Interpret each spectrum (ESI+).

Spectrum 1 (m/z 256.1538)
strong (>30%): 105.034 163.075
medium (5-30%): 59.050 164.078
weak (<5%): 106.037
Likely formula C13H18O4 ([M+NH4]+, ion C13H22NO4+). tR 3.8 min.
Annotated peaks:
- 59.050 C3H7O+
- 105.034 C7H5O+
- 163.075 C10H11O2+ (loss of C3H11NO2)
Chance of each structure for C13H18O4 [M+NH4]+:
- 1-(2-hydroxypropoxy)propan-2-yl benzoate, CC(O)COCC(C)OC(=O)c1ccccc1 0.13
- 1-(1-hydroxypropan-2-yloxy)propan-2-yl benzoate, CC(CO)OCC(C)OC(=O)c1ccccc1 0.10
- 2-(2-hydroxypropoxy)propyl benzoate, CC(O)COC(C)COC(=O)c1ccccc1 0.04
- 2-(1-hydroxypropan-2-yloxy)propyl benzoate, CC(CO)OC(C)COC(=O)c1ccccc1 0.03
- none of these 0.70

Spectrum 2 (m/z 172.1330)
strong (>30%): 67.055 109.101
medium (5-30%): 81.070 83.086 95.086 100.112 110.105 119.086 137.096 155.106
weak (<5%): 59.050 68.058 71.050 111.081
Likely formula C9H14O2 ([M+NH4]+, ion C9H18NO2+). tR 2.6 min.
Annotated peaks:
- 67.055 C5H7+
- 71.050 C4H7O+
- 81.070 C6H9+ (loss of C3H9NO2)
- 83.086 C6H11+ (loss of C3H7NO2)
- 95.086 C7H11+ (loss of C2H7NO2)
- 109.101 C8H13+ (loss of CH5NO2)
- 111.081 C7H11O+ (loss of C2H7NO)
- 119.086 C9H11+ (loss of 2 H2O + NH3)
- 137.096 C9H13O+ (loss of H2O + NH3)
- 155.106 C9H15O2+ (loss of NH3)

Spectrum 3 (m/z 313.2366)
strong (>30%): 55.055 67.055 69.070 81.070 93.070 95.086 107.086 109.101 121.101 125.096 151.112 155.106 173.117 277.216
The ion is C18H33O4+. tR 3.9 min.
Annotated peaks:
- 55.055 C4H7+
- 67.055 C5H7+
- 69.070 C5H9+
- 81.070 C6H9+
- 93.070 C7H9+
- 95.086 C7H11+
- 107.086 C8H11+
- 109.101 C8H13+
- 121.101 C9H13+
- 125.096 C8H13O+
- 151.112 C10H15O+
- 155.106 C9H15O2+
- 173.117 C9H17O3+
- 277.216 C18H29O2+ (loss of 2 H2O)

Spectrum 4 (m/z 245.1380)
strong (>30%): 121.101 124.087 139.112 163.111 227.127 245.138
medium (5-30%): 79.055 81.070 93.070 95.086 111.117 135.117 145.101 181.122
Likely formula C12H20O5 ([M+H]+, ion C12H21O5+). tR 3.1 min.
Annotated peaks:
- 79.055 C6H7+
- 81.070 C6H9+
- 93.070 C7H9+
- 95.086 C7H11+
- 111.117 C8H15+
- 121.101 C9H13+
- 135.117 C10H15+
- 139.112 C9H15O+
- 145.101 C11H13+
- 163.111 C11H15O+ (loss of CH6O4)
- 181.122 C11H17O2+ (loss of CH2O2 + H2O)
- 227.127 C12H19O4+ (loss of H2O)
- 245.138 C12H21O5+ precursor
Chance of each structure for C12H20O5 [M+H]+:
- Pandangolide 1a, CC1CCCCCC(O)C(=O)C(O)CC(=O)O1 0.09
- 6-[5-(carboxymethyl)oxolan-2-yl]hexanoic acid, O=C(O)CCCCCC1CCC(CC(=O)O)O1 0.05
- O=C(O)CCCCCCCC1OC(=O)CC1O 0.03
- none of these 0.83

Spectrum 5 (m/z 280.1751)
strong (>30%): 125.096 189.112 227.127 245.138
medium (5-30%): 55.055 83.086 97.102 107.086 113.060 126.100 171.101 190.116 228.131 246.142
Likely formula C12H22O6 ([M+NH4]+, ion C12H26NO6+). tR 2.9 min.
Annotated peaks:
- 55.055 C4H7+
- 83.086 C6H11+
- 97.102 C7H13+
- 107.086 C8H11+
- 113.060 C6H9O2+
- 125.096 C8H13O+
- 171.101 C9H15O3+
- 189.112 C9H17O4+ (loss of C3H9NO2)
- 227.127 C12H19O4+ (loss of 2 H2O + NH3)
- 245.138 C12H21O5+ (loss of H2O + NH3)

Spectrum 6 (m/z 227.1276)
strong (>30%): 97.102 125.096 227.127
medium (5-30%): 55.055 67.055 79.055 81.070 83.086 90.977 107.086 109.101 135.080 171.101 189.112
The ion is C12H19O4+. May be an in-source fragment. tR 2.9 min.
Annotated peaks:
- 55.055 C4H7+
- 67.055 C5H7+
- 79.055 C6H7+
- 81.070 C6H9+
- 83.086 C6H11+
- 97.102 C7H13+
- 107.086 C8H11+
- 109.101 C8H13+
- 125.096 C8H13O+
- 135.080 C9H11O+ (loss of C3H8O3)
- 171.101 C9H15O3+ (loss of C3H4O)
- 189.112 C9H17O4+ (loss of C3H2)
- 227.127 C12H19O4+ precursor

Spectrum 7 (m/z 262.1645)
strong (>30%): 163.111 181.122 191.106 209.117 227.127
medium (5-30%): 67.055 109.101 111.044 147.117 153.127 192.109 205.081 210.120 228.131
Likely formula C12H20O5 ([M+NH4]+, ion C12H24NO5+). tR 3.3 min.
Annotated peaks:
- 67.055 C5H7+
- 109.101 C8H13+
- 111.044 C6H7O2+
- 147.117 C11H15+
- 153.127 C10H17O+
- 163.111 C11H15O+ (loss of CH9NO4)
- 181.122 C11H17O2+ (loss of CH7NO3)
- 191.106 C12H15O2+ (loss of H9NO3)
- 209.117 C12H17O3+ (loss of 2 H2O + NH3)
- 227.127 C12H19O4+ (loss of H2O + NH3)
Chance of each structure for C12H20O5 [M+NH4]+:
- 4-Oxododecanedioic acid, O=C(O)CCCCCCCC(=O)CCC(=O)O 0.30
- 6-Oxododecanedioic acid, O=C(O)CCCCCC(=O)CCCCC(=O)O 0.04
- none of these 0.66

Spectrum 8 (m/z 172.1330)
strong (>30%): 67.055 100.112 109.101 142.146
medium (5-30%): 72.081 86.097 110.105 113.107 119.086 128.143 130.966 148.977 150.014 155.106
The ion is C9H18NO2+. tR 3.2 min.
Annotated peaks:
- 67.055 C5H7+
- 109.101 C8H13+ (loss of CH5NO2)
- 119.086 C9H11+ (loss of 2 H2O + NH3)
- 155.106 C9H15O2+ (loss of NH3)

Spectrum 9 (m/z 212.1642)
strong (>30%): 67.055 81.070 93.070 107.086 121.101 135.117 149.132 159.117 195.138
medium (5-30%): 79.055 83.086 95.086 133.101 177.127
The ion is C12H22NO2+. tR 3.6 min.
Annotated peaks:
- 67.055 C5H7+
- 79.055 C6H7+
- 81.070 C6H9+
- 83.086 C6H11+
- 93.070 C7H9+
- 95.086 C7H11+
- 107.086 C8H11+
- 121.101 C9H13+ (loss of C3H9NO2)
- 133.101 C10H13+ (loss of C2H9NO2)
- 135.117 C10H15+ (loss of C2H7NO2)
- 149.132 C11H17+ (loss of CH5NO2)
- 159.117 C12H15+ (loss of 2 H2O + NH3)
- 177.127 C12H17O+ (loss of H2O + NH3)
- 195.138 C12H19O2+ (loss of NH3)

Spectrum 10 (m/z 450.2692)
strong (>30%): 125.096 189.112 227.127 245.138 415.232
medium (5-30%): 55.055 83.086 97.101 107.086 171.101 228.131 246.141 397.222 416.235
Ion formula probably C21H40NO9+. tR 4.0 min.
Annotated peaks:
- 55.055 C4H7+
- 83.086 C6H11+
- 97.101 C7H13+
- 107.086 C8H11+
- 125.096 C8H13O+
- 171.101 C9H15O3+
- 189.112 C9H17O4+
- 227.127 C12H19O4+
- 245.138 C12H21O5+
- 397.222 C21H33O7+ (loss of 2 H2O + NH3)

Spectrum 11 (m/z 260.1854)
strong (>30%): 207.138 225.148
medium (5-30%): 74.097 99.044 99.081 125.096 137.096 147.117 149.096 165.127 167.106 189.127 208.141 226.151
Likely formula C13H22O4 ([M+NH4]+, ion C13H26NO4+). tR 3.0 min.
Annotated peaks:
- 99.044 C5H7O2+
- 99.081 C6H11O+
- 125.096 C8H13O+
- 137.096 C9H13O+
- 147.117 C11H15+
- 149.096 C10H13O+
- 165.127 C11H17O+ (loss of C2H9NO3)
- 167.106 C10H15O2+ (loss of C3H11NO2)
- 189.127 C13H17O+ (loss of H9NO3)
- 207.138 C13H19O2+ (loss of 2 H2O + NH3)
- 225.148 C13H21O3+ (loss of H2O + NH3)

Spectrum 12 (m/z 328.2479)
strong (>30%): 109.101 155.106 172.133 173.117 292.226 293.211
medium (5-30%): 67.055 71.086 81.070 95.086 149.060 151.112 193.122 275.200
The ion is C18H34NO4+. tR 3.7 min.
Annotated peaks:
- 67.055 C5H7+
- 71.086 C5H11+
- 81.070 C6H9+
- 95.086 C7H11+
- 109.101 C8H13+
- 149.060 C9H9O2+
- 151.112 C10H15O+
- 155.106 C9H15O2+
- 172.133 C9H18NO2+
- 173.117 C9H17O3+
- 293.211 C18H29O3+ (loss of H2O + NH3)

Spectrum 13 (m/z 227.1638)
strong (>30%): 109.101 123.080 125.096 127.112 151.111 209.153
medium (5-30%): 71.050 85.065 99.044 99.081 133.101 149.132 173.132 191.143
Likely formula C13H22O3 ([M+H]+, ion C13H23O3+). tR 2.9 min.
Annotated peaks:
- 71.050 C4H7O+
- 85.065 C5H9O+
- 99.044 C5H7O2+
- 99.081 C6H11O+
- 109.101 C8H13+
- 123.080 C8H11O+
- 125.096 C8H13O+
- 127.112 C8H15O+
- 133.101 C10H13+ (loss of C3H10O3)
- 149.132 C11H17+ (loss of C2H6O3)
- 151.111 C10H15O+ (loss of C3H8O2)
- 173.132 C13H17+ (loss of 3 H2O)
- 191.143 C13H19O+ (loss of 2 H2O)
- 209.153 C13H21O2+ (loss of H2O)
Chance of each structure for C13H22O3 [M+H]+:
- 6,6-dimethyl-2,5,10-undecanetrione, CC(=O)CCCC(C)(C)C(=O)CCC(C)=O 0.19
- none of these 0.81

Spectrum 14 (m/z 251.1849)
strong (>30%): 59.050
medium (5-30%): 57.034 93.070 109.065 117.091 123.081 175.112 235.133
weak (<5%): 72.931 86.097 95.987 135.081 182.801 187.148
Likely formula C12H26O5 ([M+H]+, ion C12H27O5+). tR 2.8 min.
Annotated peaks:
- 57.034 C3H5O+
- 59.050 C3H7O+
- 93.070 C7H9+
- 109.065 C7H9O+
- 117.091 C6H13O2+
- 123.081 C8H11O+
- 135.081 C9H11O+
Chance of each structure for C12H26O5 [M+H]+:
- Tetrapropylene glycol, CC(O)COC(C)COC(C)COC(C)CO 0.48
- CC(O)COCC(C)OC(C)COCC(C)O 0.05
- 1-[2-[2-(2-hydroxypropoxy)propoxy]propoxy]propan-2-ol, CC(O)COCC(C)OCC(C)OCC(C)O 0.04
- CC(O)COC(C)COCC(C)OCC(C)O 0.04
- none of these 0.39

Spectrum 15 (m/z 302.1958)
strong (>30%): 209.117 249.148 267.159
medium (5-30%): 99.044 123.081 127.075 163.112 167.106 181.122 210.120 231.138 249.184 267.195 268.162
Likely formula C15H24O5 ([M+NH4]+, ion C15H28NO5+). tR 3.0 min.
Annotated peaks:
- 99.044 C5H7O2+
- 123.081 C8H11O+
- 127.075 C7H11O2+
- 163.112 C11H15O+
- 167.106 C10H15O2+
- 181.122 C11H17O2+
- 209.117 C12H17O3+ (loss of C3H11NO2)
- 231.138 C15H19O2+ (loss of H9NO3)
- 249.148 C15H21O3+ (loss of 2 H2O + NH3)
- 267.159 C15H23O4+ (loss of H2O + NH3)

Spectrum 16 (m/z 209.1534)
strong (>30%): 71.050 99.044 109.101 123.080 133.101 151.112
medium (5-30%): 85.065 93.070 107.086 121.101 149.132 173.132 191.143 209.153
The ion is C13H21O2+. May be an in-source fragment of scan 13. tR 2.9 min.
Annotated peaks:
- 71.050 C4H7O+
- 85.065 C5H9O+
- 93.070 C7H9+
- 99.044 C5H7O2+
- 107.086 C8H11+
- 109.101 C8H13+
- 121.101 C9H13+ (loss of C4H8O2)
- 123.080 C8H11O+ (loss of C5H10O)
- 133.101 C10H13+ (loss of C3H8O2)
- 149.132 C11H17+ (loss of C2H4O2)
- 151.112 C10H15O+ (loss of C3H6O)
- 173.132 C13H17+ (loss of 2 H2O)
- 191.143 C13H19O+ (loss of H2O)
- 209.153 C13H21O2+ precursor

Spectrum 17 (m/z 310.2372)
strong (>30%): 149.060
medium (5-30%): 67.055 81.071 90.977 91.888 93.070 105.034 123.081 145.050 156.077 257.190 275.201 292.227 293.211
Likely formula C18H28O3 ([M+NH4]+, ion C18H32NO3+). tR 3.7 min.
Annotated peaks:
- 67.055 C5H7+
- 81.071 C6H9+
- 93.070 C7H9+
- 105.034 C7H5O+
- 123.081 C8H11O+
- 149.060 C9H9O2+
- 257.190 C18H25O+ (loss of 2 H2O + NH3)
- 275.201 C18H27O2+ (loss of H2O + NH3)
- 292.227 C18H30NO2+ (loss of H2O)
- 293.211 C18H29O3+ (loss of NH3)
Chance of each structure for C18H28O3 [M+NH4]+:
- 2-nonoxyethyl benzoate, CCCCCCCCCOCCOC(=O)c1ccccc1 0.18
- 11-hydroxyundecyl benzoate, O=C(OCCCCCCCCCCCO)c1ccccc1 0.04
- none of these 0.78

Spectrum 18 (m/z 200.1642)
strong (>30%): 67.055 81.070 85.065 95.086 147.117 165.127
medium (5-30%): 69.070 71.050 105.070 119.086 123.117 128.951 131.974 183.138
The ion is C11H22NO2+. tR 3.4 min.
Annotated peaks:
- 67.055 C5H7+
- 69.070 C5H9+
- 71.050 C4H7O+
- 81.070 C6H9+
- 85.065 C5H9O+
- 95.086 C7H11+
- 105.070 C8H9+ (loss of C3H13NO2)
- 119.086 C9H11+ (loss of C2H11NO2)
- 123.117 C9H15+ (loss of C2H7NO2)
- 147.117 C11H15+ (loss of 2 H2O + NH3)
- 165.127 C11H17O+ (loss of H2O + NH3)
- 183.138 C11H19O2+ (loss of NH3)

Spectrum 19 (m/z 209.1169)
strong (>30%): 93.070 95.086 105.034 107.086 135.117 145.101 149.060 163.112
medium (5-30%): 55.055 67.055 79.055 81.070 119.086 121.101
Likely formula C12H16O3 ([M+H]+, ion C12H17O3+). tR 3.5 min.
Annotated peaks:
- 55.055 C4H7+
- 67.055 C5H7+
- 79.055 C6H7+
- 81.070 C6H9+
- 93.070 C7H9+
- 95.086 C7H11+
- 105.034 C7H5O+
- 107.086 C8H11+
- 119.086 C9H11+ (loss of C3H6O3)
- 121.101 C9H13+ (loss of C3H4O3)
- 135.117 C10H15+ (loss of C2H2O3)
- 145.101 C11H13+ (loss of CH2O2 + H2O)
- 149.060 C9H9O2+ (loss of C3H8O)
- 163.112 C11H15O+ (loss of CH2O2)

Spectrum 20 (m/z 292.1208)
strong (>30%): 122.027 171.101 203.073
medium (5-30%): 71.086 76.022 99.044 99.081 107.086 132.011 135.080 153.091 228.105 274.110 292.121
Likely formula C12H21NO5S ([M+H]+, ion C12H22NO5S+). Class: Carboxylic acids and derivatives. tR 2.8 min.
Annotated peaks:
- 71.086 C5H11+
- 76.022 C2H6NS+
- 99.044 C5H7O2+
- 99.081 C6H11O+
- 107.086 C8H11+
- 122.027 C3H8NO2S+
- 132.011 C4H6NO2S+
- 135.080 C9H11O+
- 153.091 C9H13O2+
- 171.101 C9H15O3+
- 203.073 C9H15O3S+ (loss of C3H7NO2)
- 228.105 C11H18NO2S+ (loss of CH2O2 + H2O)
- 292.121 C12H22NO5S+ precursor

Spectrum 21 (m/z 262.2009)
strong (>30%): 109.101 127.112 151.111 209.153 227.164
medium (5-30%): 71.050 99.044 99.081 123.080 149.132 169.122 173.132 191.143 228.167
Likely formula C13H24O4 ([M+NH4]+, ion C13H28NO4+). tR 2.8 min.
Annotated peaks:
- 71.050 C4H7O+
- 99.044 C5H7O2+
- 99.081 C6H11O+
- 109.101 C8H13+
- 123.080 C8H11O+
- 127.112 C8H15O+
- 149.132 C11H17+
- 151.111 C10H15O+
- 169.122 C10H17O2+ (loss of C3H11NO2)
- 173.132 C13H17+ (loss of H11NO4)
- 191.143 C13H19O+ (loss of H9NO3)
- 209.153 C13H21O2+ (loss of 2 H2O + NH3)
- 227.164 C13H23O3+ (loss of H2O + NH3)
Chance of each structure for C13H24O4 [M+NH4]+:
- CC(=O)CCC(O)C1(C)CCC(C(C)(C)O)O1 0.11
- none of these 0.89

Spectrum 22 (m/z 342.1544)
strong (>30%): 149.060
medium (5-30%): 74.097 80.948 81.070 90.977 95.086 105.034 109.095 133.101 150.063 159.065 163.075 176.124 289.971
Likely formula C16H20O7 ([M+NH4]+, ion C16H24NO7+). tR 4.0 min.
Annotated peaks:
- 81.070 C6H9+
- 95.086 C7H11+
- 105.034 C7H5O+
- 133.101 C10H13+
- 149.060 C9H9O2+
- 159.065 C7H11O4+
- 163.075 C10H11O2+

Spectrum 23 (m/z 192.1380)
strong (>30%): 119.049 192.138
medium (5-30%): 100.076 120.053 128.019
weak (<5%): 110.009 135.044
The ion is C12H18NO+. tR 4.0 min.
Annotated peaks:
- 100.076 C5H10NO+ (loss of C7H8)
- 119.049 C8H7O+ (loss of C4H11N)
- 192.138 C12H18NO+ precursor

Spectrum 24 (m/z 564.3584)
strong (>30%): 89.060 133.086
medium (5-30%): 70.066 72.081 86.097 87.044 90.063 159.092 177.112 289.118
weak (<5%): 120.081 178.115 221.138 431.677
The ion is C24H54NO13+. tR 2.7 min.
Annotated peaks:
- 87.044 C4H7O2+
- 89.060 C4H9O2+
- 133.086 C6H13O3+
- 177.112 C8H17O4+
- 221.138 C10H21O5+

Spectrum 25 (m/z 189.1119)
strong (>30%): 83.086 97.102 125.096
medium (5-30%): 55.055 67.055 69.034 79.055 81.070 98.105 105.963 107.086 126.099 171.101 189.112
Level 2: Azelaic acid | C9H16O4 | [M+H]+ | C(CCCCC(=O)O)CCC(=O)O. tR 3.1 min.
Annotated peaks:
- 55.055 C4H7+
- 67.055 C5H7+
- 69.034 C4H5O+
- 79.055 C6H7+
- 81.070 C6H9+
- 83.086 C6H11+
- 97.102 C7H13+ (loss of C2H4O4)
- 107.086 C8H11+ (loss of CH6O4)
- 125.096 C8H13O+ (loss of CH2O2 + H2O)
- 171.101 C9H15O3+ (loss of H2O)
- 189.112 C9H17O4+ precursor

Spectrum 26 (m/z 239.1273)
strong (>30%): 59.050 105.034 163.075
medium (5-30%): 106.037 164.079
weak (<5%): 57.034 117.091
Likely formula C13H18O4 ([M+H]+, ion C13H19O4+). tR 3.9 min.
Annotated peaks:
- 57.034 C3H5O+
- 59.050 C3H7O+
- 105.034 C7H5O+
- 163.075 C10H11O2+ (loss of C3H8O2)
Chance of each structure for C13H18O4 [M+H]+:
- 1-(1-hydroxypropan-2-yloxy)propan-2-yl benzoate, CC(CO)OCC(C)OC(=O)c1ccccc1 0.05
- 3-(3-hydroxypropoxy)propyl benzoate, O=C(OCCCOCCCO)c1ccccc1 0.04
- 1-(2-hydroxypropoxy)propan-2-yl benzoate, CC(O)COCC(C)OC(=O)c1ccccc1 0.03
- none of these 0.88

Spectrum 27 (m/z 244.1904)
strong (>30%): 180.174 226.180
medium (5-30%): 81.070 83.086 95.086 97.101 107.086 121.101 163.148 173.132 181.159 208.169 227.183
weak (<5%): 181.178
Likely formula C13H25NO3 ([M+H]+, ion C13H26NO3+). Class: Fatty Acyls. tR 3.8 min.
Annotated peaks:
- 81.070 C6H9+
- 83.086 C6H11+
- 95.086 C7H11+
- 97.101 C7H13+
- 107.086 C8H11+
- 121.101 C9H13+
- 163.148 C12H19+ (loss of CH7NO3)
- 173.132 C13H17+ (loss of H9NO3)
- 180.174 C12H22N+ (loss of CH2O2 + H2O)
- 181.159 C12H21O+ (loss of CH5NO2)
- 208.169 C13H22NO+ (loss of 2 H2O)
- 226.180 C13H24NO2+ (loss of H2O)
Chance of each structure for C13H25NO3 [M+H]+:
- 13-amino-13-oxotridecanoic acid, NC(=O)CCCCCCCCCCCC(=O)O (in silico) 0.21
- none of these 0.79

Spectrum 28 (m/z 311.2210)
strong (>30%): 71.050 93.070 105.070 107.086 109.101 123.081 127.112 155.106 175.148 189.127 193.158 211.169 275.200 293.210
The ion is C18H31O4+. tR 3.5 min.
Annotated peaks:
- 71.050 C4H7O+
- 93.070 C7H9+
- 105.070 C8H9+
- 107.086 C8H11+
- 109.101 C8H13+
- 123.081 C8H11O+
- 127.112 C8H15O+
- 155.106 C9H15O2+
- 175.148 C13H19+
- 193.158 C13H21O+
- 211.169 C13H23O2+

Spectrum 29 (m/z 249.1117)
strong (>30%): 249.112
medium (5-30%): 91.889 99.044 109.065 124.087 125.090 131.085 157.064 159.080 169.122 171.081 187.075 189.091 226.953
The ion is C14H17O4+. tR 3.2 min.
Annotated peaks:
- 99.044 C5H7O2+
- 109.065 C7H9O+
- 131.085 C10H11+
- 157.064 C11H9O+ (loss of C3H8O3)
- 159.080 C11H11O+ (loss of C3H6O3)
- 171.081 C12H11O+ (loss of C2H6O3)
- 187.075 C12H11O2+ (loss of C2H6O2)
- 189.091 C12H13O2+ (loss of C2H4O2)
- 249.112 C14H17O4+ precursor
Chance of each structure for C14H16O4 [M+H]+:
- COC(=O)C1(C)CCc2cc(OC)ccc2C1=O 0.10
- COC(=O)C1(C)CCc2ccc(OC)cc2C1=O 0.04
- none of these 0.86

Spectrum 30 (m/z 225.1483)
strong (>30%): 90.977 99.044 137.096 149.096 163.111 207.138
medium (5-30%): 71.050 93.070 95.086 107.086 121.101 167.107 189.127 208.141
Likely formula C13H20O3 ([M+H]+, ion C13H21O3+). tR 3.0 min.
Annotated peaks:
- 71.050 C4H7O+
- 93.070 C7H9+
- 95.086 C7H11+
- 99.044 C5H7O2+
- 107.086 C8H11+
- 121.101 C9H13+
- 137.096 C9H13O+ (loss of C4H8O2)
- 149.096 C10H13O+ (loss of C3H8O2)
- 163.111 C11H15O+ (loss of C2H6O2)
- 167.107 C10H15O2+ (loss of C3H6O)
- 189.127 C13H17O+ (loss of 2 H2O)
- 207.138 C13H19O2+ (loss of H2O)

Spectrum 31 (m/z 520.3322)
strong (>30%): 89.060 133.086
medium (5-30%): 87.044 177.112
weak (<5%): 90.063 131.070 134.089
Level 2: undecaethylene glycol | C22H46O12 | [M+NH4]+ | OCCOCCOCCOCCOCCOCCOCCOCCOCCOCCOCCO. tR 2.7 min.
Annotated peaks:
- 87.044 C4H7O2+
- 89.060 C4H9O2+ (*CCOCCO)
- 131.070 C6H11O3+
- 133.086 C6H13O3+ (*CCOCCOCCO)
- 177.112 C8H17O4+ (*CCOCCOCCOCCO)

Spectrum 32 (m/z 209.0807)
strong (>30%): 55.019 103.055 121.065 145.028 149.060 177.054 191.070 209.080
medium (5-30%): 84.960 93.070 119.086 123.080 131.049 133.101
Sinapaldehyde, COc1cc(C=CC=O)cc(OC)c1O or a close isomer (C11H12O4, [M+H]+). tR 3.0 min.
Annotated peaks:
- 55.019 C3H3O+
- 93.070 C7H9+
- 103.055 C8H7+
- 119.086 C9H11+ (loss of C2H2O4)
- 121.065 C8H9O+ (loss of C3H4O3)
- 123.080 C8H11O+ (loss of C3H2O3)
- 131.049 C9H7O+ (loss of C2H6O3)
- 145.028 C9H5O2+ (loss of C2H8O2)
- 149.060 C9H9O2+ (loss of C2H4O2)
- 177.054 C10H9O3+ (loss of CH4O)
- 191.070 C11H11O3+ (loss of H2O)
- 209.080 C11H13O4+ precursor
Chance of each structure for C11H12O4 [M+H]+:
- Sinapaldehyde, COc1cc(C=CC=O)cc(OC)c1O 0.38
- none of these 0.62

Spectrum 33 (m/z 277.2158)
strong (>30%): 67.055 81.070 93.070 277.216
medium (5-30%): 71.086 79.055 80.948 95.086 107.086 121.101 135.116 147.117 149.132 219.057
The ion is C18H29O2+. tR 3.9 min.
Annotated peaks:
- 67.055 C5H7+
- 71.086 C5H11+
- 79.055 C6H7+
- 81.070 C6H9+
- 93.070 C7H9+
- 95.086 C7H11+
- 107.086 C8H11+
- 121.101 C9H13+
- 135.116 C10H15+
- 147.117 C11H15+
- 149.132 C11H17+
- 277.216 C18H29O2+ precursor

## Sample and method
Organism: Homo sapiens
Mass spectrometer: Q Exactive
Study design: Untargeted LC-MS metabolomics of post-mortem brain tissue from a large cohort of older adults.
Material: brain tissue
Data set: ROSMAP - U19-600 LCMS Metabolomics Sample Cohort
